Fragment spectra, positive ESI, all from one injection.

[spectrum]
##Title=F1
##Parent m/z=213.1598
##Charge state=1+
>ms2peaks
Masse 88.0758 Int. 1.000 <C4H10NO+>
Masse 213.1609 Int. 0.339 <precursor>
Masse 141.0004 Int. 0.169
Masse 95.0491 Int. 0.143 <C6H7O+>
Masse 83.0856 Int. 0.076 <C6H11+>
Masse 57.0703 Int. 0.075 <C4H9+>
Masse 172.9770 Int. 0.069
Masse 190.9869 Int. 0.067
Masse 95.0855 Int. 0.061 <C7H11+>
Masse 149.9406 Int. 0.059
Masse 69.0702 Int. 0.056 <C5H9+>
Masse 131.0813 Int. 0.055 <C5H11N2O2+ (C6H10 lost)>
Masse 81.0700 Int. 0.055 <C6H9+>
Masse 190.9628 Int. 0.052
Result: Ion C11H21N2O2+, likely [M+H]+ of C11H20N2O2; structure open. tR 0.1 min.
Candidates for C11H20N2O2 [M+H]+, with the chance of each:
- 23% N-cyclohexylmorpholine-4-carboxamide, O=C(NC1CCCCC1)N1CCOCC1
- 77% other

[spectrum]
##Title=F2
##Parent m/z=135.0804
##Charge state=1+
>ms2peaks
Masse 107.0856 Int. 1.000 <C8H11+ (CO lost)>
Masse 91.0543 Int. 0.732 <C7H7+ (C2H4O lost)>
Masse 135.0802 Int. 0.203 <precursor>
Masse 55.9350 Int. 0.181
Masse 59.0495 Int. 0.150 <C3H7O+ (C6H4 lost)>
Masse 125.9613 Int. 0.138
Masse 118.0652 Int. 0.135
Masse 90.9478 Int. 0.131
Masse 73.0651 Int. 0.125
Masse 79.0546 Int. 0.109 <C6H7+ (C3H4O lost)>
Masse 72.9376 Int. 0.065
Masse 109.0650 Int. 0.064 <C7H9O+ (C2H2 lost)>
Masse 97.0077 Int. 0.062
Masse 84.9596 Int. 0.059
Result: Ion formula C9H11O+; adduct and structure open. May be an in-source fragment. tR 0.2 min.

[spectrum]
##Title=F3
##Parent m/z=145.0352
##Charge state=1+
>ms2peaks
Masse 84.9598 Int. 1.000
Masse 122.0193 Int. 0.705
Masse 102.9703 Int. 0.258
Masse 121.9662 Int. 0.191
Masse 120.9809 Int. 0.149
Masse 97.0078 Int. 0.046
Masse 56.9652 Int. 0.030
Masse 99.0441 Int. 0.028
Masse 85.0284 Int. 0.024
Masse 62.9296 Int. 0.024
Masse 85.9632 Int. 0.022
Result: Unknown. tR 0.2 min.

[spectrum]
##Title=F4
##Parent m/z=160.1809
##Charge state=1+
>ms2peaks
Masse 72.0811 Int. 1.000 <C4H10N+ (C4H12N2 lost)>
Masse 126.1278 Int. 0.174
Masse 160.1810 Int. 0.170 <precursor>
Masse 89.1074 Int. 0.057 <C4H13N2+ (C4H9N lost)>
Masse 143.1544 Int. 0.033
Masse 73.0844 Int. 0.024
Masse 113.9638 Int. 0.024
Result: Ion formula C8H22N3+; adduct and structure open. Likely class: Organonitrogen compounds. tR 0.2 min.

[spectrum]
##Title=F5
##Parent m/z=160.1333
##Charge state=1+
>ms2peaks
Masse 160.1334 Int. 1.000 <precursor>
Masse 101.0598 Int. 0.383 <C5H9O2+ (C3H9N lost)>
Masse 60.0813 Int. 0.236 <C3H10N+>
Masse 72.0811 Int. 0.090 <C4H10N+ (C4H8O2 lost)>
Masse 55.0548 Int. 0.066 <C4H7+>
Masse 60.0561 Int. 0.056
Masse 83.0493 Int. 0.043 <C5H7O+ (C3H11NO lost)>
Masse 126.1280 Int. 0.014
Masse 102.0631 Int. 0.014
Masse 59.0496 Int. 0.013
Masse 66.0641 Int. 0.009
Result: Ion formula C8H18NO2+; adduct and structure open. tR 0.3 min.

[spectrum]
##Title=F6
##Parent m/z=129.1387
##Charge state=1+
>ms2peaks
Masse 112.1122 Int. 1.000 <C7H14N+ (NH3 lost)>
Masse 129.1387 Int. 0.751 <precursor>
Masse 84.0810 Int. 0.270 <C5H10N+ (C2H7N lost)>
Masse 58.0656 Int. 0.103 <C3H8N+ (C4H9N lost)>
Masse 72.0811 Int. 0.094 <C4H10N+ (C3H7N lost)>
Masse 113.1154 Int. 0.048
Masse 84.0445 Int. 0.038
Result: Ion formula C7H17N2+; adduct and structure open. May be an in-source fragment. tR 0.3 min.

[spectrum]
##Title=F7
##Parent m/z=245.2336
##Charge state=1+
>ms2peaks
Masse 84.0809 Int. 1.000 <C5H10N+>
Masse 129.1387 Int. 0.615 <C7H17N2+>
Masse 112.1122 Int. 0.521 <C7H14N+>
Masse 100.0758 Int. 0.518 <C5H10NO+>
Masse 171.1493 Int. 0.417 <C9H19N2O+ (C3H10N2 lost)>
Masse 229.1548 Int. 0.287
Masse 245.2335 Int. 0.257 <precursor>
Masse 60.0561 Int. 0.192
Masse 129.1023 Int. 0.174
Masse 72.0810 Int. 0.145 <C4H10N+>
Masse 147.1129 Int. 0.099
Masse 70.0654 Int. 0.083 <C4H8N+>
Masse 148.9567 Int. 0.077
Masse 58.0657 Int. 0.062 <C3H8N+>
Result: Tentative: N1-acetylspermine (C12H28N4O, [M+H]+), CC(=O)NCCCNCCCCNCCCN, or a close isomer. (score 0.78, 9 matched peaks). tR 0.3 min.

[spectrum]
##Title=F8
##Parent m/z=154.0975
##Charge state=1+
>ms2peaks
Masse 95.0604 Int. 1.000 <C5H7N2+ (piece *CCc1c[nH]cn1)>
Masse 154.0975 Int. 0.377 <precursor>
Masse 112.0870 Int. 0.270 <C5H10N3+ (C2H2O lost)>
Masse 137.0710 Int. 0.221 <C7H9N2O+ (NH3 lost)>
Masse 136.0870 Int. 0.217 <C7H10N3+ (H2O lost)>
Masse 96.0636 Int. 0.032
Masse 98.9842 Int. 0.028
Masse 109.0761 Int. 0.021
Result: Best structure, with high confidence: N-Acetylhistamine, CC(=O)NCCc1c[nH]cn1 (C7H11N3O, [M+H]+). tR 0.4 min.
Candidates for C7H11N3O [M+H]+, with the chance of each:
- 92% N-Acetylhistamine, CC(=O)NCCc1c[nH]cn1
- 8% other

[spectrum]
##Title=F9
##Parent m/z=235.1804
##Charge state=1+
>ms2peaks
Masse 86.0966 Int. 1.000 <C5H12N+>
Masse 150.0915 Int. 0.435 <C9H12NO+ (C5H11N lost)>
Masse 235.1781 Int. 0.412 <precursor>
Masse 60.0561 Int. 0.107
Masse 87.0998 Int. 0.092
Masse 110.0713 Int. 0.069
Masse 84.0809 Int. 0.063 <C5H10N+>
Masse 179.1066 Int. 0.053
Masse 58.0656 Int. 0.052 <C3H8N+>
Masse 70.0655 Int. 0.046 <C4H8N+>
Masse 57.0704 Int. 0.037
Masse 69.0702 Int. 0.037
Masse 203.0757 Int. 0.036
Masse 113.9637 Int. 0.034
Result: Ion C14H23N2O+, likely [M+H]+ of C14H22N2O; structure open. tR 0.4 min.

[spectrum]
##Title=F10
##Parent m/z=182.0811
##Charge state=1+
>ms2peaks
Masse 136.0758 Int. 1.000 <C8H10NO+ (CH2O2 lost)>
Masse 165.0548 Int. 0.450 <C9H9O3+ (NH3 lost)>
Masse 123.0441 Int. 0.380 <C7H7O2+ (C2H5NO lost)>
Masse 119.0492 Int. 0.221 <C8H7O+ (CH5NO2 lost)>
Masse 147.0441 Int. 0.199 <C9H7O2+ (H2O + NH3 lost)>
Masse 182.0813 Int. 0.065 <precursor>
Masse 91.0543 Int. 0.063 <C7H7+ (C2H5NO3 lost)>
Masse 137.0793 Int. 0.054
Masse 113.9638 Int. 0.041
Masse 103.0390 Int. 0.035
Masse 166.0580 Int. 0.028
Masse 95.0491 Int. 0.025 <C6H7O+ (C3H5NO2 lost)>
Masse 124.0474 Int. 0.021
Masse 87.0441 Int. 0.020
Result: Level 2: Tyrosine | C9H11NO3 | [M+H]+ | NC(Cc1ccc(O)cc1)C(=O)O. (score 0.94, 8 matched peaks). tR 0.4 min.

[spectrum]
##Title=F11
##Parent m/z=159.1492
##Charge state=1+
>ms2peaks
Masse 86.0965 Int. 1.000 <C5H12N+ (piece *CCCCCN)>
Masse 142.1228 Int. 0.538 <C8H16NO+ (NH3 lost)>
Masse 159.1493 Int. 0.513 <precursor>
Masse 86.0602 Int. 0.151 <C4H8NO+ (piece *CNC(=O)CC)>
Masse 103.1230 Int. 0.056 <C5H15N2+ (piece *NCCCCCN)>
Masse 57.0339 Int. 0.038 <C3H5O+>
Masse 87.0998 Int. 0.035
Masse 69.0702 Int. 0.032 <C5H9+ (C3H10N2O lost)>
Masse 143.1262 Int. 0.028
Masse 74.0603 Int. 0.026 <C3H8NO+ (C5H11N lost)>
Result: [M+H]+ of C3:0 Cadaverine (C8H18N2O); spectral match. CCC(=O)NCCCCCN. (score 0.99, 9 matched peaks). tR 0.4 min.

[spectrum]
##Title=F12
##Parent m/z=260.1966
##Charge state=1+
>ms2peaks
Masse 84.0809 Int. 1.000 <C5H10N+>
Masse 260.1967 Int. 0.255 <precursor>
Masse 129.1022 Int. 0.224 <C6H13N2O+>
Masse 147.1128 Int. 0.131 <C6H15N2O2+>
Masse 243.1702 Int. 0.129 <C12H23N2O3+ (NH3 lost)>
Masse 143.1180 Int. 0.059
Masse 86.0965 Int. 0.059 <C5H12N+>
Masse 72.0811 Int. 0.050
Masse 101.1074 Int. 0.048 <C5H13N2+>
Masse 130.0863 Int. 0.042 <C6H12NO2+>
Masse 85.0842 Int. 0.026
Masse 147.0765 Int. 0.022 <C5H11N2O3+>
Masse 171.1128 Int. 0.022
Result: Neutral formula C12H25N3O3 ([M+H]+); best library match H-Lys-Leu-OH, SMILES C(C(C)C)C(NC(=O)C(N)CCCCN)C(=O)O. The spectrum does not separate it from Lysyl-Isoleucine (CCC(C)C(NC(=O)C(N)CCCCN)C(=O)O). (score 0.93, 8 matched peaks). tR 0.4 min.

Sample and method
Species: Homo sapiens
Acquired on: Q Exactive
Material: stool
Method: C18 RP UHPLC positive, Q Exactive
Treatment: stored in buffer
Study: Neurogerm Core buffer-stored samples.
